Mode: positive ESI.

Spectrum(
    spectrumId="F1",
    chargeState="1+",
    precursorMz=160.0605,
    msms={132.0658: (10000, "C5H10NO3+ (CO lost)"), 86.0607: (5283, "C4H8NO+ (C2H2O3 lost)"), 114.0554: (3440, "C5H8NO2+ (CH2O2 lost)"), 74.0608: (3289, "C3H8NO+ (C3H2O3 lost)"), 56.0504: (3074, "C3H6N+ (C3H4O4 lost)"), 88.0400: (2766, "C3H6NO2+ (C3H4O2 lost)"), 60.0453: (2520, "C2H6NO+ (C4H4O3 lost)"), 160.0606: (2302, "C6H10NO4+ precursor"), 102.0555: (1160, "C4H8NO2+ (C2H2O2 lost)"), 104.0712: 363, 101.0478: 232, 58.0295: 134}
)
Ion formula C6H10NO4+; adduct and structure open. Likely class: Carboxylic acids and derivatives. May be an in-source fragment. Estimated probability 1.00. tR 0.9 min.

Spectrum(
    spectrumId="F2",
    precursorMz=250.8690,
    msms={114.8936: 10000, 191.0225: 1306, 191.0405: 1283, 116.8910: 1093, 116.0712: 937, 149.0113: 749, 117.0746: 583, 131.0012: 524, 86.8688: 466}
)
No confident match or formula. tR 0.8 min.

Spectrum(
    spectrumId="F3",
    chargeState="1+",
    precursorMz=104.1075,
    msms={104.1076: (10000, "C5H14NO+ precursor"), 60.0817: (2742, "C3H10N+ protonated trimethylamine"), 58.0661: (2261, "C3H8N+ dimethyliminium"), 59.0739: 61}
)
Best structure, with high confidence: Choline, C[N+](C)(C)CCO (C5H14NO, [M]+). Estimated probability 0.93. tR 0.8 min.
Candidates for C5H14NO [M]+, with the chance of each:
0.93 Choline, C[N+](C)(C)CCO
0.07 none of these

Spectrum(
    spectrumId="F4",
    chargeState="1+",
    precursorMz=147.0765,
    msms={84.0451: (10000, "C4H6NO+ (CH5NO2 lost)"), 130.0502: (5806, "C5H8NO3+ (NH3 lost)"), 84.0816: 4231, 130.0867: 1235, 72.0816: 969, 101.0714: (545, "C4H9N2O+ (CH2O2 lost)"), 72.0454: 449, 56.0503: (387, "C3H6N+ (C2H5NO3 lost)"), 147.0773: (349, "C5H11N2O3+ precursor"), 77.1064: 270, 131.8672: 259, 127.8464: 237}
)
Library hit: Glutamine; C5H10N2O3; [M+H]+; N=C(O)CCC(N)C(=O)O. Regioisomers cannot be ruled out by MS2. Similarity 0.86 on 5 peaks. tR 0.9 min.

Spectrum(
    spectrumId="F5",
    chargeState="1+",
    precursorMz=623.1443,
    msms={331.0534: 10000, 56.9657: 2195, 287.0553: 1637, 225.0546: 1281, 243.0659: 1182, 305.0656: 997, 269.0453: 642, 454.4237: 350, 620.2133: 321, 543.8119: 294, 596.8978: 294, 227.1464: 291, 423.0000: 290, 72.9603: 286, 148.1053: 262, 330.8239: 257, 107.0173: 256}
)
No annotation. tR 0.9 min.

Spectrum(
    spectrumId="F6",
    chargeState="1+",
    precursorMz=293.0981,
    msms={160.0606: (10000, "C6H10NO4+ (*CCN(CC(=O)O)CC(=O)O)"), 132.0658: (8315, "C5H10NO3+ (C5H7NO5 lost)"), 293.0982: (3809, "C10H17N2O8+ precursor"), 86.0607: (2512, "C4H8NO+"), 74.0608: (1694, "C3H8NO+"), 114.0553: (1628, "C5H8NO2+ (C5H9NO6 lost)"), 88.0400: (1307, "C3H6NO2+"), 56.0504: (1205, "C3H6N+"), 60.0452: (1089, "C2H6NO+"), 102.0555: (762, "C4H8NO2+ (C6H9NO6 lost)"), 247.0930: (307, "C9H15N2O6+ (CH2O2 lost)"), 67.8985: 258, 67.9021: 195, 101.0475: 182, 104.0712: (177, "C4H10NO2+ (C6H7NO6 lost)")}
)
[M+H]+ of EDTA (C10H16N2O8); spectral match. O=C(O)CN(CCN(CC(=O)O)CC(=O)O)CC(=O)O Stereochemistry is not determined. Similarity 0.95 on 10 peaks. tR 0.8 min.

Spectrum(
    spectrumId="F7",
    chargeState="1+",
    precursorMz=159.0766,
    msms={132.0658: (10000, "C5H10NO3+ (HCN lost)"), 86.0608: (5532, "C4H8NO+ (C2H3NO2 lost)"), 129.0661: (4822, "C5H9N2O2+ (CH2O lost)"), 56.0504: (4236, "C3H6N+ (C3H5NO3 lost)"), 159.0765: (3984, "C6H11N2O3+ precursor"), 114.0554: (3538, "C5H8NO2+ (CH3NO lost)"), 74.0608: (3291, "C3H8NO+ (C3H3NO2 lost)"), 88.0400: (2969, "C3H6NO2+ (C3H5NO lost)"), 102.0555: (2676, "C4H8NO2+ (C2H3NO lost)"), 60.0453: (2390, "C2H6NO+ (C4H5NO2 lost)"), 130.0502: (923, "C5H8NO3+ (CH3N lost)"), 70.0659: (612, "C4H8N+ (C2H3NO3 lost)"), 131.0816: (528, "C5H11N2O2+ (CO lost)"), 72.0453: (428, "C3H6NO+ (C3H5NO2 lost)"), 95.0862: 388, 104.0712: 351, 113.0714: 349, 58.0659: 306, 85.0768: 236, 141.0181: 228, 61.0406: 191, 73.0770: 188, 67.0552: 170, 101.0478: 169, 71.0501: 143, 93.0373: 127, 58.0297: 122}
)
Ion formula C6H11N2O3+; adduct and structure open. Estimated probability 0.97. tR 0.9 min.
Candidates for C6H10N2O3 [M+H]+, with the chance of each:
0.20 2-[cyanomethyl(2-hydroxyethyl)amino]acetic acid, N#CCN(CCO)CC(=O)O
0.80 none of these

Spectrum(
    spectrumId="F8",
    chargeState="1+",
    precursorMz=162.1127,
    msms={162.1126: (10000, "C7H16NO3+ precursor"), 60.0817: (5132, "C3H10N+ (C4H6O3 lost)"), 103.0395: (3447, "C4H7O3+ (C3H9N lost)"), 85.0291: (1367, "C4H5O2+ (C3H11NO lost)"), 102.0919: (1111, "C5H12NO+ (C2H4O2 lost)"), 84.9606: 179, 81.9979: 121, 57.0343: 120, 101.9718: 108}
)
Ion formula C7H16NO3+; adduct and structure open. Estimated probability 1.00. tR 0.8 min.

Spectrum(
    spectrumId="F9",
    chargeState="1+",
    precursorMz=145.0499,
    msms={99.0447: (10000, "C5H7O2+ (CH2O2 lost)"), 71.0500: (4817, "C4H7O+ (C2H2O3 lost)"), 93.0375: 3372, 127.0395: (2603, "C6H7O3+ (H2O lost)"), 145.0496: (1956, "C6H9O4+ precursor"), 53.0394: (1489, "C4H5+ (C2H4O4 lost)"), 85.0290: (1354, "C4H5O2+ (C2H4O2 lost)"), 75.0268: 1346, 81.0342: (847, "C5H5O+ (CH2O2 + H2O lost)"), 57.0344: (806, "C3H5O+ (C3H4O3 lost)"), 55.0187: (706, "C3H3O+ (C3H6O3 lost)"), 55.0551: (407, "C4H7+ (C2H2O4 lost)")}
)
Ion formula C6H9O4+; adduct and structure open. Estimated probability 1.00. tR 0.6 min.

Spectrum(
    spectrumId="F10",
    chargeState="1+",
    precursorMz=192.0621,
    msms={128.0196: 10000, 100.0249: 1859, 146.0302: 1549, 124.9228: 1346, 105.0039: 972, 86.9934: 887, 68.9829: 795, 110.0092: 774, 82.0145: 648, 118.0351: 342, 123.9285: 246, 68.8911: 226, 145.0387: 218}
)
Not annotated. tR 0.7 min.

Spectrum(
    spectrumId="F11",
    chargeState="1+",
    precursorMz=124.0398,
    msms={124.0397: (10000, "C6H6NO2+ precursor"), 112.0400: 2095, 96.0451: (1771, "C5H6NO+ (CO lost)"), 68.0502: (587, "C4H6N+ (C2O2 lost)"), 79.0549: 368, 67.0549: 356, 59.0706: 355, 100.0472: 327, 97.0080: 314}
)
Ion formula C6H6NO2+; adduct and structure open. Estimated probability 0.98. tR 0.6 min.
Candidates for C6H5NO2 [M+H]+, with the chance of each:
0.06 5-hydroxypyridine-2-carbaldehyde, O=Cc1ccc(O)cn1
0.04 3-hydroxypyridine-2-carbaldehyde, O=Cc1ncccc1O
0.04 4-oxo-1H-pyridine-2-carbaldehyde, O=Cc1cc(=O)cc[nH]1
0.04 [1,3]dioxolo[4,5-b]pyridine, c1cnc2c(c1)OCO2
0.82 none of these

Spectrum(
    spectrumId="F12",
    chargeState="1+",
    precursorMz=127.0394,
    msms={127.0394: (10000, "C6H7O3+ precursor"), 109.0290: (2517, "C6H5O2+ (H2O lost)"), 81.0707: 2291, 55.0189: (1887, "C3H3O+ (C3H4O2 lost)"), 71.0501: (1713, "C4H7O+ (C2O2 lost)"), 81.0343: (1567, "C5H5O+ (CH2O2 lost)"), 53.0395: (1373, "C4H5+ (C2H2O3 lost)"), 57.0344: (688, "C3H5O+ (C3H2O2 lost)"), 67.0552: 517, 99.0447: (446, "C5H7O2+ (CO lost)"), 85.0292: (384, "C4H5O2+ (C2H2O lost)"), 55.0551: (360, "C4H7+ (C2O3 lost)"), 109.0657: 338, 79.0550: 316, 69.0344: (274, "C4H5O+ (C2H2O2 lost)"), 99.0808: 223, 62.0901: 200, 55.0842: 188, 85.0652: 183}
)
Ion formula C6H7O3+; adduct and structure open. Estimated probability 1.00. tR 0.6 min.

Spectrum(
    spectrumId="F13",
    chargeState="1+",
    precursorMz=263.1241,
    msms={130.0866: (10000, "C6H12NO2+ (C4H7NO4 lost)"), 58.0661: (3403, "C3H8N+"), 263.1240: (2979, "C10H19N2O6+ precursor"), 56.0504: (2389, "C3H6N+"), 160.0607: (1472, "C6H10NO4+ (C4H9NO2 lost)"), 132.0659: (1371, "C5H10NO3+ (C5H9NO3 lost)"), 84.0816: (847, "C5H10N+ (C5H9NO6 lost)"), 86.0607: (511, "C4H8NO+ (C6H11NO5 lost)"), 130.0501: (432, "C5H8NO3+ (C5H11NO3 lost)"), 102.0555: 350, 74.0607: 317, 88.0400: 202, 102.0918: 198, 114.0553: 175, 60.0452: 120, 69.1027: 103}
)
Ion C10H19N2O6+, likely [M+H]+ of C10H18N2O6; structure open. Estimated probability 1.00. tR 0.9 min.
Candidates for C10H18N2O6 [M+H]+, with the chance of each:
0.21 2-[2-[bis(carboxymethyl)amino]ethyl-ethylamino]acetic acid, CCN(CCN(CC(=O)O)CC(=O)O)CC(=O)O (in silico)
0.79 none of these

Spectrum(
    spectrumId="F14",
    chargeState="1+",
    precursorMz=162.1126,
    msms={162.1127: (10000, "C7H16NO3+ precursor"), 60.0817: (4341, "C3H10N+ (C4H6O3 lost)"), 103.0395: (3337, "C4H7O3+ (C3H9N lost)"), 98.0607: (1843, "C5H8NO+ (C2H8O2 lost)"), 85.0291: (1131, "C4H5O2+ (C3H11NO lost)"), 102.0920: (947, "C5H12NO+ (C2H4O2 lost)"), 116.0710: (795, "C5H10NO2+ (C2H6O lost)"), 144.0656: 547, 84.9606: 496, 134.0699: 430, 56.0503: (383, "C3H6N+ (C4H10O3 lost)"), 57.0343: (250, "C3H5O+ (C4H11NO2 lost)"), 55.0187: (208, "C3H3O+ (C4H13NO2 lost)"), 86.0608: (177, "C4H8NO+ (C3H8O2 lost)"), 132.0657: (174, "C5H10NO3+ (C2H6 lost)"), 74.0606: 152, 70.0659: 142, 58.0664: 138, 69.0344: 137, 60.0450: 127, 88.0399: 126, 99.9319: 98, 76.9580: 85}
)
Ion formula C7H16NO3+; adduct and structure open. Estimated probability 1.00. tR 0.9 min.

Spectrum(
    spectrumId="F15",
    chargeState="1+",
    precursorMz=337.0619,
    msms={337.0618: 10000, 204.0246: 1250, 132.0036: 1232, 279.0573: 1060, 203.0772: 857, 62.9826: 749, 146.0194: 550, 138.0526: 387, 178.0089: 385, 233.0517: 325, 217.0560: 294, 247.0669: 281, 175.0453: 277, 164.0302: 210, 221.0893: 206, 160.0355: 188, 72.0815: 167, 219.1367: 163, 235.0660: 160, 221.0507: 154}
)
Not annotated. tR 0.8 min.

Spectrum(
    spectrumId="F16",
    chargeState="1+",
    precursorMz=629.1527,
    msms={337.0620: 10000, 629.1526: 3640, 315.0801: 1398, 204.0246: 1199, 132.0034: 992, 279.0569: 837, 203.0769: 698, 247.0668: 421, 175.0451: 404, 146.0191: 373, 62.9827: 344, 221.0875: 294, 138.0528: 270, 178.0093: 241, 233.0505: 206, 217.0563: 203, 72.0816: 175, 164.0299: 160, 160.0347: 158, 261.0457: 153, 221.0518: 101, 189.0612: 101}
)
Unknown. tR 0.9 min.

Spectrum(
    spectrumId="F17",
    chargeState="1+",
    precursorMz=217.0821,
    msms={102.0555: (10000, "C4H8NO2+ (C4H5NO3 lost)"), 56.0504: (6504, "C3H6N+ (C5H7NO5 lost)"), 189.0872: (5498, "C7H13N2O4+ (CO lost)"), 143.0818: (2118, "C6H11N2O2+ (C2H2O3 lost)"), 217.0824: (1959, "C8H13N2O5+ precursor"), 58.0660: (1713, "C3H8N+ (C5H5NO5 lost)"), 171.0766: (673, "C7H11N2O3+ (CH2O2 lost)"), 70.0659: (621, "C4H8N+ (C4H5NO5 lost)"), 74.0607: 251, 145.0970: 246, 99.0925: 244, 90.0558: 242, 130.0742: 221, 199.0717: 188, 130.0506: 152, 60.0452: 146, 114.0555: 146, 100.0400: 131}
)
Ion C8H13N2O5+, likely [M+H]+ of C8H12N2O5; structure open. Estimated probability 0.81. tR 0.9 min.
Candidates, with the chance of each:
0.29 2-[4-(carboxymethyl)-3-oxopiperazin-1-yl]acetic acid, O=C(O)CN1CCN(CC(=O)O)C(=O)C1 as [M+H]+
0.18 Ethylenediaminetriacetic acid, O=C(O)CNCCN(CC(=O)O)CC(=O)O as [M+H-H2O]+
0.53 none of these

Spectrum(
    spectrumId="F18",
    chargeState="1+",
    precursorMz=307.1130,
    msms={160.0607: (10000, "C6H10NO4+ (C5H9NO4 lost)"), 132.0658: (8237, "C5H10NO3+ (C6H9NO5 lost)"), 307.1138: (7939, "C11H19N2O8+ precursor"), 174.0764: (7520, "C7H12NO4+ (C4H7NO4 lost)"), 146.0814: (6035, "C6H12NO3+ (C5H7NO5 lost)"), 56.0504: (4583, "C3H6N+"), 86.0608: (2964, "C4H8NO+"), 74.0609: (2788, "C3H8NO+"), 102.0556: (2449, "C4H8NO2+"), 114.0556: (2250, "C5H8NO2+ (C6H11NO6 lost)"), 100.0763: (1537, "C5H10NO+"), 88.0400: (1526, "C3H6NO2+"), 88.0763: (1172, "C4H10NO+"), 60.0454: (867, "C2H6NO+"), 128.0711: (844, "C6H10NO2+ (C5H9NO6 lost)"), 118.0865: (406, "C5H12NO2+ (C6H7NO6 lost)"), 70.0660: 257, 142.8232: 204, 261.1081: 191, 132.9811: 182, 163.1535: 178, 71.9384: 163}
)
Ion C11H19N2O8+, likely [M+H]+ of C11H18N2O8; structure open. Estimated probability 0.98. tR 0.9 min.
Candidates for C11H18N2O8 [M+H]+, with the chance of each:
0.14 CC(C(=O)O)N(CCN(CC(=O)O)CC(=O)O)CC(=O)O
0.04 COC(=O)CN(CCN(CC(=O)O)CC(=O)O)CC(=O)O (in silico)
0.03 CC(CN(CC(=O)O)CC(=O)O)N(CC(=O)O)CC(=O)O
0.79 none of these

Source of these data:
Organism or sample type: Mus musculus
Instrument: Q Exactive
Preparation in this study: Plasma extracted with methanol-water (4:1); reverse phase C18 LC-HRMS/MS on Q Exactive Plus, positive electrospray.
Sample: strain: C57Bl/6j; extract: methanol-water (4:1); method: C18 positive, Q Exactive Plus; health: healthy; treatment: control diet; material: blood plasma
Title: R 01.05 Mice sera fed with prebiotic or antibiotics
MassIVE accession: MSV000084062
